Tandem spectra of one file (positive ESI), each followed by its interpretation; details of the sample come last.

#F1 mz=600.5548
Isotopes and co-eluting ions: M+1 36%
89.0598 | 9; 133.0856 | 10; 256.2629 | 267 (C16H34NO+); 283.2629 | 13 (C18H35O2+); 300.2891 | 168 (C18H38NO2+); 538.5187 | 96 (C34H68NO3+ (loss of C2H6O2)); 538.6105 | 5; 540.4269 | 34; 600.5552 | 999 (C36H74NO5+ precursor)
Assignment: Tentative composition C36H74NO5+. Elutes at 7.3 min. CE 25.

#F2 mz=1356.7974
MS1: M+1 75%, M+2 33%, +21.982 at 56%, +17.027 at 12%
126.0549 | 124 (C6H8NO2+); 138.0546 | 83 (C7H8NO2+); 144.0652 | 93 (C6H10NO3+); 168.0652 | 54 (C8H10NO3+); 186.0757 | 334 (C8H12NO4+); 204.0862 | 999 (C8H14NO5+); 252.2680 | 22; 264.2680 | 364 (C18H34N+); 274.0914 | 162 (C11H16NO7+); 282.2785 | 44 (C18H36NO+); 292.1019 | 89; 366.1387 | 103 (C14H24NO10+); 502.4976 | 64 (C34H64NO+); 520.5078 | 257; 682.5596 | 76; 844.6116 | 33; 1047.6892 | 35
Assignment: C65H118N3O26+; most likely C65H117N3O26 as [M+H]+. No structure assigned. Likely class: Sphingolipids. Elutes at 7.6 min. CE 25.
Structure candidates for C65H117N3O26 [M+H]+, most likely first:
  GM2 d18:1/16:0, CCCCCCCCCCCCCC=CC(O)C(COC1OC(CO)C(OC2OC(CO)C(OC3OC(CO)C(O)C(O)C3NC(C)=O)C(OC3(C(=O)O)CC(O)C(NC(C)=O)C(C(O)C(O)CO)O3)C2O)C(O)C1O)NC(=O)CCCCCCCCCCCCCCC, p=0.48
  CCCCCCCCCCCCCC=CC(O)C(COC1OC(CO)C(OC2OC(CO)C(OC3OC(COC4(C(=O)O)CC(O)C(NC(C)=O)C(C(O)C(O)CO)O4)C(O)C(O)C3NC(C)=O)C(O)C2O)C(O)C1O)NC(=O)CCCCCCCCCCCCCCC, p=0.05
  other, p=0.47

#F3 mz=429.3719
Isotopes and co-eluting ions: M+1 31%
85.1015 | 51 (C6H13+); 95.0860 | 38; 149.0958 | 60 (C10H13O+); 163.1115 | 202 (C11H15O+); 165.0907 | 999 (C10H13O2+); 175.1112 | 55 (C12H15O+); 177.0904 | 79 (C11H13O2+); 191.1060 | 98 (C12H15O2+); 201.1273 | 39; 205.1219 | 141 (C13H17O2+); 219.1380 | 86 (C14H19O2+); 233.1534 | 50 (C15H21O2+); 275.2000 | 34; 338.3408 | 51; 359.0286 | 48; 401.3399 | 62; 411.3637 | 40; 429.3719 | 850 (C29H49O2+ precursor)
Assignment: Composition C29H49O2+; not identified further. Likely class: Prenol lipids. Elutes at 7.7 min. CE 25.

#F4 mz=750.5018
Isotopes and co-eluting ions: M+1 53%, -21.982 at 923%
86.0968 | 150 (C5H12N+); 146.9815 | 287 (C2H5NaO4P+); 184.0730 | 999; 185.0762 | 29; 545.4553 | 90; 567.4373 | 521; 691.4287 | 252; 750.4965 | 262 (C40H74NNaO8P+ precursor)
Assignment: Composition C40H74NNaO8P+; not identified further. Likely class: Glycerophospholipids. Elutes at 7.8 min. CE 25.

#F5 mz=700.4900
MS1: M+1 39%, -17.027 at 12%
86.0970 | 33; 184.0730 | 999 (C5H15NO4P+); 700.4886 | 54 (C38H71NO8P+ precursor)
Assignment: C38H71NO8P+; most likely C38H70NO8P as [M+H]+. No structure assigned. Likely class: Glycerophospholipids. Elutes at 6.8 min. CE 25.

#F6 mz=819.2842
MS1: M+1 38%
84.0448 | 30; 96.0448 | 31; 126.0549 | 213 (C6H8NO2+); 138.0546 | 167 (C7H8NO2+); 144.0652 | 215 (C6H10NO3+); 167.0334 | 21; 168.0655 | 102 (C8H10NO3+); 184.0728 | 96; 186.0757 | 538 (C8H12NO4+); 204.0862 | 999 (C8H14NO5+); 274.0914 | 190 (C11H16NO7+); 292.1019 | 75 (C11H18NO8+); 366.1384 | 39
Assignment: Composition C31H51N2O23+; not identified further. Likely class: Organooxygen compounds. Elutes at 7.6 min. CE 25.

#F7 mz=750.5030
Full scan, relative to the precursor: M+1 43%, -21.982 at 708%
86.0968 | 292 (C5H12N+); 88.1120 | 32; 95.0856 | 25; 124.9259 | 21; 135.1163 | 22; 146.9815 | 815 (C2H5NaO4P+); 158.1580 | 22; 183.8319 | 21; 184.0729 | 965; 185.0759 | 62; 211.2049 | 22; 215.8967 | 29; 545.4541 | 250 (C33H62NaO4+); 567.4371 | 999; 605.9464 | 21; 691.3020 | 35; 691.4286 | 599; 750.5016 | 638 (C40H74NNaO8P+ precursor)
Assignment: Composition C40H74NNaO8P+; not identified further. Likely class: Glycerophospholipids. Elutes at 7.5 min. CE 25.

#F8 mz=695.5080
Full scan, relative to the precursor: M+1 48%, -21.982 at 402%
86.0967 | 170 (C5H12N+); 146.9817 | 142 (C2H5NaO4P+); 472.4507 | 21; 512.4429 | 999 (C32H59NNaO2+); 636.4349 | 715 (C34H64NNaO6P+ (loss of C3H9N)); 695.5081 | 353 (C37H73N2NaO6P+ precursor)
Assignment: Lipid SM 32:2;O2 (C37H73N2O6P, [M+Na]+); chains and positions are not fixed. Elutes at 6.6 min. CE 25.

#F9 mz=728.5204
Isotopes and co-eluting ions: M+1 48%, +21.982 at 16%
86.0968 | 39; 184.0729 | 999 (C5H15NO4P+); 514.4589 | 20; 728.5213 | 53 (C40H75NO8P+ precursor)
Assignment: Level 3: PC 32:3 | C40H74NO8P | [M+H]+. Elutes at 7.8 min. CE 25.

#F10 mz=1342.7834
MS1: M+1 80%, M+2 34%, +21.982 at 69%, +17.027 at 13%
126.0551 | 136 (C6H8NO2+); 138.0550 | 98 (C7H8NO2+); 144.0650 | 94 (C6H10NO3+); 168.0657 | 41 (C8H10NO3+); 186.0757 | 361 (C8H12NO4+); 204.0862 | 999 (C8H14NO5+); 250.2521 | 369; 264.2674 | 41; 268.2629 | 56 (C17H34NO+); 274.0907 | 139; 292.1024 | 88 (C11H18NO8+); 366.1412 | 120; 377.2344 | 30; 488.4789 | 53 (C28H62N3O3+); 506.4922 | 291 (C33H64NO2+); 668.5385 | 61; 830.5890 | 37; 1033.6674 | 37
Assignment: C64H116N3O26+; most likely C64H115N3O26 as [M+H]+. No structure assigned. Likely class: Sphingolipids. Elutes at 6.9 min. CE 25.
Structure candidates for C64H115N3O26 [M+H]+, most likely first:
  CCCCCCCCCCCCC=CC(O)C(COC1OC(CO)C(OC2OC(CO)C(OC3OC(CO)C(O)C(O)C3NC(C)=O)C(OC3(C(=O)O)CC(O)C(NC(C)=O)C(C(O)C(O)CO)O3)C2O)C(O)C1O)NC(=O)CCCCCCCCCCCCCCC (in silico), p=0.08
  GM2 d18:1/15:0, CCCCCCCCCCCCCC=CC(O)C(COC1OC(CO)C(OC2OC(CO)C(OC3OC(CO)C(O)C(O)C3NC(C)=O)C(OC3(C(=O)O)CC(O)C(NC(C)=O)C(C(O)C(O)CO)O3)C2O)C(O)C1O)NC(=O)CCCCCCCCCCCCCC, p=0.04
  other, p=0.88

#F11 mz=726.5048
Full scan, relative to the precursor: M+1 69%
86.0968 | 34; 184.0729 | 999 (C5H15NO4P+); 726.5044 | 55 (C40H73NO8P+ precursor)
Assignment: C40H73NO8P+; most likely C40H72NO8P as [M+H]+. No structure assigned. Likely class: Glycerophospholipids. Elutes at 7.6 min. CE 25.

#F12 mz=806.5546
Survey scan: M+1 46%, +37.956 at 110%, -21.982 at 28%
86.0967 | 42 (C5H12N+); 184.0729 | 999 (C5H15NO4P+); 222.0888 | 24; 747.4954 | 22
Assignment: Composition C42H81NO11P+; not identified further. Likely class: Glycerophospholipids. Elutes at 7.6 min. CE 25.

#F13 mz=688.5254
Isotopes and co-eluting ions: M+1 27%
86.0968 | 31; 184.0729 | 999 (C5H15NO4P+); 688.5276 | 65 (C38H75NO7P+ precursor)
Assignment: Lipid: PC O-30:2 (C38H74NO7P, [M+H]+). Elutes at 7.8 min. CE 25.

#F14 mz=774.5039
86.0968 | 151 (C5H12N+); 146.9815 | 213 (C2H5NaO4P+); 184.0729 | 999; 285.2415 | 34; 569.4561 | 41; 591.4360 | 560 (C30H65NaO7P+); 715.4285 | 268; 774.4979 | 220 (C42H74NNaO8P+ precursor)
Assignment: Composition C42H74NNaO8P+; not identified further. Likely class: Glycerophospholipids. Elutes at 7.3 min. CE 25.

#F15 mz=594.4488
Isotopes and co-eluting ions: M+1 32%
80.9476 | 35; 86.0965 | 36; 90.9769 | 68; 104.1072 | 684 (C5H14NO+); 184.0730 | 999 (C5H15NO4P+); 216.0239 | 48; 243.1692 | 38; 296.2836 | 32; 576.4394 | 161 (C31H63NO6P+ (loss of H2O)); 594.4441 | 508 (C31H65NO7P+ precursor)
Assignment: [M+H]+ of LPC 23:0, C31H64NO7P (rule-based lipid annotation). Elutes at 6.8 min. CE 25.

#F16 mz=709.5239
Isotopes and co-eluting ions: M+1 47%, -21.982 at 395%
86.0969 | 160 (C5H12N+); 146.9815 | 112 (C2H5NaO4P+); 184.0730 | 359; 185.0755 | 67; 215.8950 | 23; 526.4584 | 999 (C33H61NNaO2+); 650.4505 | 748 (C35H66NNaO6P+ (loss of C3H9N)); 709.5267 | 338 (C38H75N2NaO6P+ precursor)
Assignment: Lipid SM 33:2;O2 (C38H75N2O6P, [M+Na]+); chains and positions are not fixed. Elutes at 7.3 min. CE 25.

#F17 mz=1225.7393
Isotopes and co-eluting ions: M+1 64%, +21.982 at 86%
84.0447 | 29; 86.0963 | 34; 126.0552 | 136 (C6H8NO2+); 144.0651 | 51 (C6H10NO3+); 186.0761 | 116 (C8H12NO4+); 204.0863 | 462 (C8H14NO5+); 209.1024 | 28; 250.2514 | 68; 262.2523 | 999 (C18H32N+); 280.2631 | 74 (C18H34NO+); 301.8065 | 48; 488.4880 | 30; 500.4805 | 178; 518.4923 | 678 (C34H64NO2+); 667.3018 | 28; 680.5378 | 80; 842.5962 | 118; 1004.6405 | 107 (C51H92N2O17+•)
Assignment: C60H109N2O23+; most likely C60H108N2O23 as [M+H]+. No structure assigned. Elutes at 7.4 min. CE 25.

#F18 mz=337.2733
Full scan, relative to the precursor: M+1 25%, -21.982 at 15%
80.9482 | 212; 81.0704 | 333 (C6H9+); 83.0857 | 108 (C6H11+); 90.9770 | 247; 93.0702 | 75 (C7H9+); 95.0858 | 276 (C7H11+); 97.1012 | 120 (C7H13+); 105.0697 | 55 (C8H9+); 109.1012 | 214 (C8H13+); 121.1013 | 50 (C9H13+); 123.0800 | 53 (C8H11O+); 123.1166 | 99 (C9H15+); 133.1009 | 52 (C10H13+); 135.1165 | 76 (C10H15+); 137.1320 | 63 (C10H17+); 161.1324 | 63 (C12H17+); 266.8852 | 50; 337.2739 | 999 (C21H37O3+ precursor)
Assignment: Composition C21H37O3+; not identified further. May be an in-source fragment. Elutes at 6.8 min. CE 25.

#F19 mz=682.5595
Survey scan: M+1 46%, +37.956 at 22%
252.2680 | 82 (C17H34N+); 256.2626 | 26; 264.2679 | 999 (C18H34N+); 282.2784 | 73 (C18H36NO+); 383.3173 | 22; 490.4953 | 24; 502.4969 | 87; 504.5153 | 47 (C34H66NO+); 520.5084 | 62 (C34H66NO2+); 682.5612 | 185 (C40H76NO7+ precursor)
Assignment: Composition C40H76NO7+; not identified further. Likely class: Sphingolipids. Elutes at 7.8 min. CE 25.

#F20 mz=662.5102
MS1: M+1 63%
86.0968 | 20; 184.0728 | 999 (C5H15NO4P+); 662.5121 | 51 (C36H73NO7P+ precursor)
Assignment: C36H73NO7P+; most likely C36H72NO7P as [M+H]+. No structure assigned. Likely class: Glycerophospholipids. Elutes at 7.6 min. CE 25.

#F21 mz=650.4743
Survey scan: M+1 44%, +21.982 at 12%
86.0969 | 22; 184.0729 | 999 (C5H15NO4P+); 650.4742 | 53 (C34H69NO8P+ precursor)
Assignment: Composition C34H69NO8P+; not identified further. Likely class: Glycerophospholipids. Elutes at 6.4 min. CE 25.

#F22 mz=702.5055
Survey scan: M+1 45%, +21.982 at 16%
86.0968 | 30; 184.0729 | 999 (C5H15NO4P+); 702.5048 | 56 (C38H73NO8P+ precursor)
Assignment: PC 30:2, C38H72NO8P, [M+H]+; phosphatidylcholine by its class-specific fragments. Elutes at 7.0 min. CE 25.

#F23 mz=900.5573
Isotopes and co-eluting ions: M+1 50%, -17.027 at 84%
95.0857 | 81 (C7H11+); 97.1020 | 45 (C7H13+); 135.1156 | 54; 145.0995 | 51; 214.8524 | 46; 305.9783 | 55; 337.2730 | 91 (C21H37O3+); 339.2893 | 321 (C21H39O3+); 373.9091 | 49; 623.5018 | 999; 717.5223 | 49 (C43H74O6P+)
Assignment: phosphatidylinositol; PI 38:6; C47H79O13P; [M+NH4]+. Sum composition; the individual chains are not resolved. Elutes at 7.4 min. CE 25.

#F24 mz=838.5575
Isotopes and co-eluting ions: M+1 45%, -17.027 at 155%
86.0967 | 42 (C5H12N+); 104.1070 | 24; 184.0730 | 999 (C5H15NO4P+); 339.2886 | 174 (C21H39O3+); 385.2727 | 82; 785.5095 | 25
Assignment: Composition C46H81NO10P+; not identified further. Likely class: Glycerophospholipids. Elutes at 7.8 min. CE 25.

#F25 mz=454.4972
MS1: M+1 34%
85.1014 | 8; 90.9768 | 13; 95.0857 | 13 (C7H11+); 212.2365 | 9 (C14H30N+); 215.1427 | 13; 230.2475 | 202 (C14H32NO+); 238.9070 | 6; 240.2679 | 5; 258.2787 | 212 (C16H36NO+); 412.2769 | 7; 413.2660 | 33; 414.2609 | 7; 454.4976 | 999 (C30H64NO+ precursor)
Assignment: Composition C30H64NO+; not identified further. Elutes at 6.3 min. CE 25.
Structure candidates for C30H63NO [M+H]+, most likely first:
  N-tetradecylhexadecan-1-amine oxide, CCCCCCCCCCCCCCCC[NH+]([O-])CCCCCCCCCCCCCC, p=0.34
  other, p=0.66

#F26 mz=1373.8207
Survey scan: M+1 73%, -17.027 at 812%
126.0550 | 108 (C6H8NO2+); 138.0547 | 77 (C7H8NO2+); 144.0652 | 100 (C6H10NO3+); 168.0655 | 46 (C8H10NO3+); 186.0756 | 320 (C8H12NO4+); 204.0863 | 999 (C8H14NO5+); 205.0894 | 60; 264.2679 | 287 (C18H34N+); 265.2719 | 55; 274.0911 | 82; 282.2793 | 36; 290.0871 | 33; 292.1021 | 65 (C11H18NO8+); 366.1395 | 114 (C14H24NO10+); 502.4976 | 49 (C34H64NO+); 520.5078 | 220; 521.5112 | 64; 682.5620 | 69
Assignment: C65H121N4O26+; most likely C65H117N3O26 as [M+NH4]+. No structure assigned. Likely class: Sphingolipids. Elutes at 7.6 min. CE 25.
Structure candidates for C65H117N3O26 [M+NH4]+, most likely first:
  GM2 d18:1/16:0, CCCCCCCCCCCCCC=CC(O)C(COC1OC(CO)C(OC2OC(CO)C(OC3OC(CO)C(O)C(O)C3NC(C)=O)C(OC3(C(=O)O)CC(O)C(NC(C)=O)C(C(O)C(O)CO)O3)C2O)C(O)C1O)NC(=O)CCCCCCCCCCCCCCC, p=0.44
  GM2 d20:1/14:0, CCCCCCCCCCCCCCCC=CC(O)C(COC1OC(CO)C(OC2OC(CO)C(OC3OC(CO)C(O)C(O)C3NC(C)=O)C(OC3(C(=O)O)CC(O)C(NC(C)=O)C(C(O)C(O)CO)O3)C2O)C(O)C1O)NC(=O)CCCCCCCCCCCCC, p=0.06
  other, p=0.50

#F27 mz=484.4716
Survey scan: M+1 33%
228.2317 | 299 (C14H30NO+); 246.2423 | 15 (C14H32NO2+); 255.2310 | 17; 256.2630 | 21 (C16H34NO+); 283.2625 | 243 (C18H35O2+); 484.4713 | 999 (C30H62NO3+ precursor)
Assignment: Tentative composition C30H62NO3+. Likely class: Fatty Acyls. Elutes at 6.5 min. CE 25.
Structure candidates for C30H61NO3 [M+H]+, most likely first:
  CCCCCCCCCCCCCCCC(=O)OCCN(CCO)CCCCCCCCCC (in silico), p=0.10
  other, p=0.90

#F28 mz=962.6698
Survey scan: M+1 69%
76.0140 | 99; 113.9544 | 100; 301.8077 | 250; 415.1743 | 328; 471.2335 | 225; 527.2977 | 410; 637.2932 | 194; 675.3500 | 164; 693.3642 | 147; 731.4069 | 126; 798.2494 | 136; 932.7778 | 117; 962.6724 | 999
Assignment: Unknown. Elutes at 6.7 min. CE 25.

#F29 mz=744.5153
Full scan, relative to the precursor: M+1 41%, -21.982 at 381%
86.0968 | 283 (C5H12N+); 104.1072 | 91 (C5H14NO+); 146.9815 | 331 (C2H5NaO4P+); 184.0730 | 725; 239.0121 | 44; 388.1483 | 46; 413.2066 | 50 (C19H35NaO6P+); 441.2380 | 73 (C21H39NaO6P+); 474.4656 | 65 (C30H61NNaO+); 475.4738 | 47; 492.4752 | 41 (C30H63NNaO2+); 539.4700 | 70; 561.4425 | 568; 639.4426 | 71; 657.4516 | 44 (C36H66O8P+ (loss of C2H10NNaO)); 667.4347 | 32; 685.4390 | 441; 744.5168 | 999 (C38H76NNaO9P+ precursor)
Assignment: Composition C38H76NNaO9P+; not identified further. Likely class: Glycerophospholipids. This ion alone may not settle the call. Elutes at 7.8 min. CE 25.

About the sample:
Organism or sample type: Homo sapiens
Acquired on: ABI Sciex 6600 TripleTOF
Study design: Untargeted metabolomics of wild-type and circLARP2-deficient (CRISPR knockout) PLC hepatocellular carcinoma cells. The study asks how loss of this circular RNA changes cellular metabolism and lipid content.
Sample: genotype: circLARP2 knockout; material: Cultured cells; strain: PLC/PRF/5 (PLC) hepatocellular carcinoma cell line; chromatography: HILIC; ACQUITY UPLC BEH Amide (100 x 2.1mm,1.7um)
Title: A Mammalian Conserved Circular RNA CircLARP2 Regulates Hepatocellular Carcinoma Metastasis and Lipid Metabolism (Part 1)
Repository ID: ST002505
